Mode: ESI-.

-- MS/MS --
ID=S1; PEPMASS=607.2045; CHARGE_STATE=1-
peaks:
{59.0138, 16} (C2H3O2-)
{87.0089, 7} (C3H3O3-)
{93.0345, 27} (C6H5O-)
{111.0450, 5} (C6H7O2-)
{134.0376, 4}
{141.0560, 2}
{173.0451, 12} (C7H9O5-)
{191.0563, 100} (C7H11O6-)
{193.0500, 10} (C10H9O4-)
{195.1034, 8} (C11H15O3-)
{239.0927, 30} (C12H15O5-)
{367.1038, 46} (C17H19O9-)
-> The ion is C29H35O14-. (p = 0.97). CE 27.5.

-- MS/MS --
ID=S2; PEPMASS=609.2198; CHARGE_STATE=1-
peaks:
{87.0086, 100} (C3H3O3-)
{89.0245, 15} (C3H5O3-)
{137.0246, 7} (C7H5O3-)
{138.0282, 2}
-> Ion formula probably C29H37O14-. (p = 0.69). CE 27.5.

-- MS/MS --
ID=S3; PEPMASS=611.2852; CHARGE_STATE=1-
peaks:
{59.0138, 9} (C2H3O2-)
{78.9590, 33} (O3P-)
{96.9694, 9} (H2O4P-)
{152.9959, 90} (C3H6O5P-)
{171.0070, 2}
{171.1027, 24} (C9H15O3-)
{241.0122, 32} (C6H10O8P-)
{277.2176, 33} (C18H29O2-)
{295.2283, 24} (C18H31O3-)
{315.0480, 3}
{449.2314, 8} (C21H38O8P-)
{611.2841, 100} (precursor)
-> The ion is C27H48O13P-. Likely class: Glycerophospholipids. (p = 0.99). CE 27.5.

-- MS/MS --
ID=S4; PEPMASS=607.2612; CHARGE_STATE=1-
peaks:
{59.0138, 44} (C2H3O2-)
{71.0138, 36} (C3H3O2-)
{73.0294, 8} (C3H5O2-)
{85.0294, 5} (C4H5O2-)
{89.0244, 67} (C3H5O3-)
{101.0244, 39} (C4H5O3-)
{113.0244, 23} (C5H5O3-)
{119.0349, 25} (C4H7O4-)
{131.0349, 8} (C5H7O4-)
{143.0350, 4}
{153.0916, 5} (C9H13O2-)
{161.0455, 16} (C6H9O5-)
{179.0561, 30} (C6H11O6-)
{191.0565, 10} (C7H11O6-)
{205.1233, 19} (C13H17O2-)
{221.0670, 15} (C8H13O7-)
{323.0984, 3}
{547.2404, 100} (C25H39O13- loss of C2H4O2)
-> The ion is C27H43O15-. (p = 1.00). CE 27.5.

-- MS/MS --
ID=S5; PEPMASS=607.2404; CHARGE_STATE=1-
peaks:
{59.0138, 100} (C2H3O2-)
{205.0508, 23} (C11H9O4-)
{292.0944, 9}
{307.1192, 12} (C16H19O6-)
{312.2406, 2}
{519.2241, 2}
{607.2402, 10} (precursor)
-> Ion formula probably C30H39O13-. (p = 0.66). CE 27.5.

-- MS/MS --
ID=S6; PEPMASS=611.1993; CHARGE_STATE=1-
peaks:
{59.0138, 61} (C2H3O2-)
{149.0245, 20} (C8H5O3-)
{164.0479, 44} (C9H8O3-•)
{177.0195, 90} (C9H5O4-)
{190.0272, 81} (C10H6O4-•)
{192.0430, 45} (C10H8O4-•)
{195.0666, 31} (C10H11O4-)
{205.0510, 90} (C11H9O4-)
{206.0589, 32} (C11H10O4-•)
{208.0376, 21} (C10H8O5-•)
{221.0818, 43} (C12H13O4-)
{223.0611, 76} (C11H11O5-)
{265.0727, 59} (C13H13O6-)
{295.0822, 18} (C14H15O7-)
{325.0949, 23}
{449.1464, 16} (C22H25O10-)
{593.1887, 100} (C28H33O14- loss of H2O)
{611.1984, 53} (precursor)
-> Ion C28H35O15-, likely [M-H]- of C28H36O15; structure open. (p = 0.96). CE 27.5.
Possible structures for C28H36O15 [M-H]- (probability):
  COc1cc(C=CC(=O)OCC2OC(OC3OC=CC4(O)C(O)CC(C)(OC(C)=O)C34)C(O)C(O)C2O)cc(OC)c1O (30%)
  COC(=O)C1=COC(OC2OC(COC(=O)C=Cc3cc(OC)c(O)c(OC)c3)C(O)C(O)C2O)C2C1C(O)CC2(C)O (in silico) (3%)
  COc1cc(C=CC(=O)OCC2OC(OCC(O)C(O)c3cc(OC)c(O)c(OC)c3)C(O)C(O)C2O)cc(OC)c1O (in silico) (3%)
  something else (64%)

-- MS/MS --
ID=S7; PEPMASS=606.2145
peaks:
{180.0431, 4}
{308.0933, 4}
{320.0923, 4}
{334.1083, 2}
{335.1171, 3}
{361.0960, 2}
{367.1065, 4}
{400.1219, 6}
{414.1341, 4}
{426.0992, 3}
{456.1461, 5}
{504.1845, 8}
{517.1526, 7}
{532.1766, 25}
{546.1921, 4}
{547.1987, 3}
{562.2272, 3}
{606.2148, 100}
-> Not annotated. CE 27.5.

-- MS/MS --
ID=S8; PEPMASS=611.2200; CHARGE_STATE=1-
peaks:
{73.0296, 10} (C3H5O2-)
{83.0500, 3}
{93.0345, 30} (C6H5O-)
{99.0087, 5} (C4H3O3-)
{99.0453, 3}
{111.0451, 27} (C6H7O2-)
{137.0245, 16} (C7H5O3-)
{143.0348, 5} (C6H7O4-)
{155.0348, 16} (C7H7O4-)
{173.0455, 100} (C7H9O5-)
{297.1194, 11} (C11H21O9-)
{453.1618, 38} (C18H29O13-)
-> The ion is best explained as C25H39O17-. CE 27.5.

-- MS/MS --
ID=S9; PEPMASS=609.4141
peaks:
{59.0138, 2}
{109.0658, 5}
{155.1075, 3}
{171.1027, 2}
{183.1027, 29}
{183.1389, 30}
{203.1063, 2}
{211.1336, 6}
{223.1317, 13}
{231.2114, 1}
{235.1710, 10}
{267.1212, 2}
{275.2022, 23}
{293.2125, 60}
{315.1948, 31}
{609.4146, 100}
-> Unassigned. CE 27.5.

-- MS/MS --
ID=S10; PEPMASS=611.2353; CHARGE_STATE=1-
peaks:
{59.0138, 100} (C2H3O2-)
{71.0138, 13} (C3H3O2-)
{85.0294, 2} (C4H5O2-)
{89.0244, 11} (C3H5O3-)
{101.0246, 11} (C4H5O3-)
{113.0245, 10} (C5H5O3-)
{119.0348, 3} (C4H7O4-)
{123.0455, 2} (C7H7O2-)
{161.0454, 17} (C6H9O5-)
{179.0558, 15} (C6H11O6-)
{179.0715, 12} (C10H11O3-)
{191.0558, 3}
{195.0663, 6}
{205.0507, 3}
{223.0607, 2}
{265.0710, 3}
{551.2084, 2}
{593.1875, 7}
-> Level 3: related to the [M+HCOO]- ion of Tanegoside (Not validated), COc1cc(C2OCC(C(OC3OC(CO)C(O)C(O)C3O)c3ccc(O)c(OC)c3)C2CO)ccc1O, with +C2H4 (+28.0313 Da). That gives C28H38O12 ([M+HCOO]-). The link is tentative. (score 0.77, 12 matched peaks). CE 27.5.

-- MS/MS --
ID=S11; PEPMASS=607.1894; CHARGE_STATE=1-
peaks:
{59.0137, 3} (C2H3O2-)
{71.0136, 3} (C3H3O2-)
{109.0294, 17} (C6H5O2-)
{121.0293, 4} (C7H5O2-)
{123.0451, 2} (C7H7O2-)
{133.0144, 2} (C4H5O5-)
{149.0244, 8} (C8H5O3-)
{151.0397, 3} (C8H7O3-)
{165.0194, 7} (C8H5O4-)
{166.0270, 8} (C8H6O4-•)
{167.0349, 20} (C8H7O4-)
{181.0510, 2} (C9H9O4-)
{191.0570, 6} (C7H11O6-)
{329.0887, 6} (C14H17O9-)
{457.1345, 3} (C20H25O12-)
{461.1299, 3} (C19H25O13-)
{475.1462, 34} (C20H27O13-)
{607.1887, 100} (precursor)
-> Ion C25H35O17-, likely [M-H]- of C25H36O17; structure open. (p = 0.99). CE 27.5.

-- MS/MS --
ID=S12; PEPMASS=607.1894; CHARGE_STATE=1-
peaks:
{59.0137, 3} (C2H3O2-)
{71.0136, 3} (C3H3O2-)
{109.0294, 17} (C6H5O2-)
{121.0293, 4} (C7H5O2-)
{123.0451, 2} (C7H7O2-)
{133.0144, 2} (C4H5O5-)
{149.0244, 8} (C8H5O3-)
{151.0397, 3} (C8H7O3-)
{165.0194, 7} (C8H5O4-)
{166.0270, 8} (C8H6O4-•)
{167.0349, 20} (C8H7O4-)
{181.0510, 2} (C9H9O4-)
{191.0570, 6} (C7H11O6-)
{329.0887, 6} (C14H17O9-)
{457.1345, 3} (C20H25O12-)
{461.1299, 3} (C19H25O13-)
{475.1462, 34} (C20H27O13-)
{607.1887, 100} (precursor)
-> Ion C25H35O17-, likely [M-H]- of C25H36O17; structure open. (p = 0.99). CE 27.5.

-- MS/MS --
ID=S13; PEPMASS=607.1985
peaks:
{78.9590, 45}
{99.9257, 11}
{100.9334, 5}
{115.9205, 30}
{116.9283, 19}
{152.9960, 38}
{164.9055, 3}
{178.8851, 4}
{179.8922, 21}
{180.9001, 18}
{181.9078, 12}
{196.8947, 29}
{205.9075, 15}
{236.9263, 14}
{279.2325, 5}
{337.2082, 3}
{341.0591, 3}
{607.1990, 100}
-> Unassigned. CE 27.5.

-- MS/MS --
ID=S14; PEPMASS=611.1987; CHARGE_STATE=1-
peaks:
{87.0087, 7} (C3H3O3-)
{164.0477, 18} (C9H8O3-•)
{165.0191, 19} (C8H5O4-)
{175.0032, 4}
{179.0710, 4} (C10H11O3-)
{180.0428, 51} (C9H8O4-•)
{190.0271, 35} (C10H6O4-•)
{195.0663, 100} (C10H11O4-)
{205.0507, 78} (C11H9O4-)
{208.0379, 2}
{223.0610, 19} (C11H11O5-)
{367.1034, 38} (C17H19O9-)
{611.1987, 80} (precursor)
-> Ion C28H35O15-, likely [M-H]- of C28H36O15; structure open. (p = 0.94). CE 27.5.

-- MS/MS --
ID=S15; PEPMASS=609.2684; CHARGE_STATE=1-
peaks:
{59.0136, 1}
{78.9590, 16} (O3P-)
{96.9695, 4} (H2O4P-)
{106.0117, 1}
{152.9959, 43} (C3H6O5P-)
{168.9425, 1}
{171.0051, 1}
{209.1542, 2} (C13H21O2-)
{223.0015, 5} (C6H8O7P-)
{231.2104, 1}
{235.1704, 25} (C15H23O2-)
{241.0120, 18} (C6H10O8P-)
{275.2020, 25} (C18H27O2-)
{293.2128, 10} (C18H29O3-)
{315.0496, 2} (C9H16O10P-)
{331.0191, 1}
{407.9221, 1}
{609.2687, 100} (precursor)
-> The ion is C27H46O13P-. Likely class: Glycerophospholipids. (p = 1.00). CE 27.5.

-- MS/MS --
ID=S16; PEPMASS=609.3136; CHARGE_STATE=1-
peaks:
{59.0138, 21} (C2H3O2-)
{71.0138, 14} (C3H3O2-)
{73.0293, 3} (C3H5O2-)
{75.0087, 3} (C2H3O3-)
{85.0295, 4} (C4H5O2-)
{87.0089, 3} (C3H3O3-)
{89.0244, 12} (C3H5O3-)
{101.0243, 15} (C4H5O3-)
{113.0245, 8} (C5H5O3-)
{119.0350, 4} (C4H7O4-)
{161.0456, 4} (C6H9O5-)
{205.0509, 3} (C11H9O4-)
{267.1974, 7} (C16H27O3-)
{269.2121, 11} (C16H29O3-)
{285.2075, 7} (C16H29O4-)
{429.2504, 7} (C22H37O8-)
{447.2613, 7} (C22H39O9-)
{609.3146, 100} (precursor)
-> Ion C28H49O14-, likely [M-H]- of C28H50O14; structure open. (p = 0.92). CE 27.5.

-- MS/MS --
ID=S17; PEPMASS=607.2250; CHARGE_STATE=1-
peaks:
{72.9930, 4}
{119.0502, 4}
{135.0451, 5} (C8H7O2-)
{163.0398, 17} (C9H7O3-)
{181.0507, 100} (C9H9O4-)
{343.1035, 61} (C15H19O9-)
{343.1458, 2}
-> Ion formula probably C26H39O16-. (p = 0.76). CE 27.5.

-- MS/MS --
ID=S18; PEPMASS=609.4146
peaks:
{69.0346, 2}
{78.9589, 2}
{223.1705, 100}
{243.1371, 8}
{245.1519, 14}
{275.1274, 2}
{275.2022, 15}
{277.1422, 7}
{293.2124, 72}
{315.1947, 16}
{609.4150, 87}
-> No confident match or formula. CE 27.5.

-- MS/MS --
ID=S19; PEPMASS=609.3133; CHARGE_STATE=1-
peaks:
{59.0138, 22} (C2H3O2-)
{71.0137, 18} (C3H3O2-)
{72.9931, 1}
{73.0294, 2} (C3H5O2-)
{83.0135, 1} (C4H3O2-)
{85.0294, 6} (C4H5O2-)
{87.0084, 2} (C3H3O3-)
{89.0244, 17} (C3H5O3-)
{101.0242, 17} (C4H5O3-)
{113.0245, 9} (C5H5O3-)
{119.0345, 5} (C4H7O4-)
{153.0558, 12} (C8H9O3-)
{285.1135, 26} (C17H17O4-)
{285.2079, 2} (C16H29O4-)
{429.2484, 5} (C22H37O8-)
{447.1681, 18}
{447.2601, 34} (C22H39O9-)
{609.3137, 100} (precursor)
-> Ion C28H49O14-, likely [M-H]- of C28H50O14; structure open. (p = 0.91). CE 27.5.

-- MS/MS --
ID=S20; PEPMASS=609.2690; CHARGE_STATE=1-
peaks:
{78.9590, 23} (O3P-)
{96.9696, 7} (H2O4P-)
{125.0972, 4} (C8H13O-)
{152.9958, 47} (C3H6O5P-)
{185.1183, 10} (C10H17O3-)
{197.1189, 3}
{223.0015, 3}
{241.0122, 28} (C6H10O8P-)
{293.2127, 91} (C18H29O3-)
{315.0482, 4} (C9H16O10P-)
{609.2689, 100} (precursor)
-> The ion is C27H46O13P-. Likely class: Glycerophospholipids. (p = 1.00). CE 27.5.

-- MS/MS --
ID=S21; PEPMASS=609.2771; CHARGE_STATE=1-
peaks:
{59.0138, 45} (C2H3O2-)
{71.0137, 25} (C3H3O2-)
{73.0294, 2}
{85.0294, 5} (C4H5O2-)
{89.0244, 46} (C3H5O3-)
{95.0137, 2}
{101.0244, 23} (C4H5O3-)
{113.0244, 16} (C5H5O3-)
{119.0349, 14} (C4H7O4-)
{133.0146, 2}
{179.0557, 4} (C6H11O6-)
{225.1497, 2}
{387.2017, 6} (C19H31O8-)
{549.2563, 100} (C25H41O13- loss of C2H4O2)
-> The ion is C27H45O15-. (p = 0.99). CE 27.5.

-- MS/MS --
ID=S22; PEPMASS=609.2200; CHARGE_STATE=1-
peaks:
{59.0138, 13} (C2H3O2-)
{136.0165, 10}
{151.0401, 41} (C8H7O3-)
{166.0272, 13} (C8H6O4-•)
{181.0508, 37} (C9H9O4-)
{357.0981, 16} (C19H17O7-)
{372.1216, 25} (C20H20O7-•)
{387.1454, 100} (C21H23O7-)
-> Ion C29H37O14-, likely [M+CH3COO]- of C27H34O12; structure open. Likely class: Lignan glycosides. (p = 0.97). CE 27.5.

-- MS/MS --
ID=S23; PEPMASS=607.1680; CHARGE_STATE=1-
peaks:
{59.0138, 6} (C2H3O2-)
{81.0346, 6} (C5H5O-)
{83.0504, 2}
{93.0343, 5} (C6H5O-)
{111.0451, 46} (C6H7O2-)
{127.0401, 100} (C6H7O3-)
{134.0377, 5}
{136.0166, 11} (C7H4O3-•)
{137.0242, 8} (C7H5O3-)
{149.0608, 8} (C9H9O2-)
{150.0327, 5}
{151.0401, 38} (C8H7O3-)
{155.0350, 62} (C7H7O4-)
{165.0556, 17} (C9H9O3-)
{199.0250, 64} (C8H7O6-)
{284.0692, 5}
{299.0925, 5} (C17H15O5-)
{407.1353, 64} (C20H23O9-)
-> The ion is C28H31O15-. (p = 0.95). CE 27.5.

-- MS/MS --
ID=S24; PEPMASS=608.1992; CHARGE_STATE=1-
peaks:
{59.0138, 42} (C2H3O2-)
{88.0403, 8} (C3H6NO2-)
{103.0037, 100} (C3H3O4-)
{197.0458, 5} (C9H9O5-)
{504.1874, 4}
-> Ion formula probably C28H34NO14-. (p = 0.57). CE 27.5.

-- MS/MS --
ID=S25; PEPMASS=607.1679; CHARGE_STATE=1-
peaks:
{59.0138, 11} (C2H3O2-)
{81.0345, 6} (C5H5O-)
{89.0244, 10} (C3H5O3-)
{101.0244, 7} (C4H5O3-)
{111.0451, 45} (C6H7O2-)
{119.0350, 5} (C4H7O4-)
{127.0401, 100} (C6H7O3-)
{136.0166, 13} (C7H4O3-•)
{137.0249, 7} (C7H5O3-)
{149.0604, 7} (C9H9O2-)
{150.0324, 7}
{151.0401, 37} (C8H7O3-)
{155.0350, 67} (C7H7O4-)
{165.0559, 20} (C9H9O3-)
{179.0565, 8} (C6H11O6-)
{199.0250, 72} (C8H7O6-)
{299.0930, 8} (C17H15O5-)
{407.1352, 72} (C20H23O9-)
-> The ion is C28H31O15-. (p = 0.95). CE 27.5.

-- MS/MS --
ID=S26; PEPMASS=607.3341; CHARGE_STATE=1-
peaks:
{59.0138, 63} (C2H3O2-)
{61.9883, 4}
{71.0138, 7} (C3H3O2-)
{85.0296, 2}
{89.0245, 2}
{101.0245, 9} (C4H5O3-)
{113.0243, 5} (C5H5O3-)
{201.1131, 4}
{563.3441, 100} (C28H51O11- loss of CO2)
-> The ion is C29H51O13-. (p = 0.95). CE 27.5.

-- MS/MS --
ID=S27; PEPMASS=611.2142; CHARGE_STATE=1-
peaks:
{68.9981, 7} (C3HO2-)
{138.0325, 10} (C7H6O3-•)
{153.0556, 24} (C8H9O3-)
{176.0114, 11}
{191.0352, 13} (C10H7O4-)
{192.0428, 7} (C10H8O4-•)
{193.0139, 16} (C9H5O5-)
{193.0509, 8} (C10H9O4-)
{207.0665, 31} (C11H11O4-)
{208.0377, 40} (C10H8O5-•)
{223.0611, 47} (C11H11O5-)
{327.0872, 7} (C18H15O6-)
{339.0876, 18} (C19H15O6-)
{342.1112, 17} (C19H18O6-•)
{354.1099, 6} (C20H18O6-•)
{357.1355, 10} (C20H21O6-)
{369.1334, 6} (C21H21O6-)
{611.2141, 100} (precursor)
-> Ion C32H35O12-, likely [M-H]- of C32H36O12; structure open. (p = 0.96). CE 27.5.

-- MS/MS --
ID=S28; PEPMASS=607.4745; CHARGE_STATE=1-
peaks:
{59.0138, 3}
{259.2433, 2}
{303.2334, 100} (C20H31O2-)
-> The ion is C40H63O4-. Likely class: Fatty Acyls. (p = 0.99). CE 27.5.

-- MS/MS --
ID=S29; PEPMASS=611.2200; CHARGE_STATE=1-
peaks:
{73.0296, 10} (C3H5O2-)
{83.0500, 3}
{93.0345, 30} (C6H5O-)
{99.0087, 5} (C4H3O3-)
{99.0453, 3}
{111.0451, 27} (C6H7O2-)
{137.0245, 16} (C7H5O3-)
{143.0348, 5} (C6H7O4-)
{155.0348, 16} (C7H7O4-)
{173.0455, 100} (C7H9O5-)
{297.1194, 11} (C11H21O9-)
{453.1618, 38} (C18H29O13-)
-> The ion is best explained as C25H39O17-. CE 27.5.

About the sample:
Species named by the depositors: Coptis chinensis
Instrument: Q Exactive
Study: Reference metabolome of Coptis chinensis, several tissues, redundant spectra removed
